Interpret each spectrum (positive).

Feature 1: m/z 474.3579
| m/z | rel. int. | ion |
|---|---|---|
| 474.3565 | 100 | C29H48NO4+ (precursor) |
| 85.0284 | 40 | C4H5O2+ |
| 60.0813 | 15 | C3H10N+ |
| 95.0856 | 10 | C7H11+ |
| 416.1637 | 7 |  |
| 81.0696 | 7 | C6H9+ |
| 109.1010 | 5 | C8H13+ |
| 93.0699 | 5 | C7H9+ |
| 67.0549 | 5 | C5H7+ |
| 79.0545 | 5 | C6H7+ |
Interpretation: [M+H]+ of CAR 22:5, C29H47NO4 (rule-based lipid annotation).

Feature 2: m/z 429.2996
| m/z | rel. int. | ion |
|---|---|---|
| 429.2958 | 100 | C27H41O4+ (precursor) |
| 161.1317 | 42 | C12H17+ |
| 95.0849 | 38 | C7H11+ |
| 215.1779 | 38 | C16H23+ |
| 385.3095 | 33 | C26H41O2+ |
| 411.2880 | 31 | C27H39O3+ |
| 81.0698 | 28 | C6H9+ |
| 147.1158 | 27 | C11H15+ |
| 203.1799 | 27 | C15H23+ |
| 201.1622 | 26 | C15H21+ |
Interpretation: The ion is C27H41O4+. Class: Steroids and steroid derivatives.

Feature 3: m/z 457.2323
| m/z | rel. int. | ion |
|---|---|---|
| 457.2311 | 100 | C21H39NaO7P+ (precursor) |
| 146.9813 | 23 | C2H5NaO4P+ |
| 311.2559 | 14 |  |
| 413.2042 | 3 |  |
| 333.2378 | 2 | C19H34NaO3+ |
| 403.3176 | 1 |  |
| 149.1322 | 1 |  |
| 111.0809 | 1 |  |
| 57.0339 | 1 |  |
| 237.2175 | 1 |  |
Interpretation: The ion is C21H39NaO7P+. Another ion of the same compound would help confirm this.

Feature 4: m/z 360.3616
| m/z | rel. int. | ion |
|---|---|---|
| 360.3614 | 100 | C25H46N+ (precursor) |
| 91.0540 | 31 | C7H7+ |
| 268.2984 | 27 | C18H38N+ |
| 58.0659 | 15 | C3H8N+ |
| 342.1790 | 3 |  |
| 136.1120 | 1 |  |
| 81.0688 | 1 |  |
| 274.1148 | 1 |  |
| 123.1167 | 1 |  |
| 223.0109 | 1 |  |
Interpretation: Cetalkonium, CCCCCCCCCCCCCCCC[N+](C)(C)Cc1ccccc1 or a close isomer (C25H46N, [M]+).
Chance of each structure for C25H46N [M]+: 96% Cetalkonium, CCCCCCCCCCCCCCCC[N+](C)(C)Cc1ccccc1 | 4% something else

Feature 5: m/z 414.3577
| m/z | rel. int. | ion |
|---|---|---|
| 85.0275 | 100 | C4H5O2+ |
| 414.3555 | 86 | C24H48NO4+ (precursor) |
| 60.0805 | 16 | C3H10N+ |
| 355.2819 | 12 | C21H39O4+ |
| 144.1000 | 3 |  |
| 99.0426 | 3 |  |
| 57.0690 | 1 |  |
| 109.1010 | 1 |  |
| 97.1002 | 1 |  |
| 111.1144 | 1 |  |
Interpretation: Lipid: CAR 17:0 (C24H47NO4, [M+H]+).

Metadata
Source: Homo sapiens
MS platform: 6545 Q-TOF LC/MS
Dataset: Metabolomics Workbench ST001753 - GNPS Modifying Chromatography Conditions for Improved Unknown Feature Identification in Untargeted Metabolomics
Keywords: GNPS
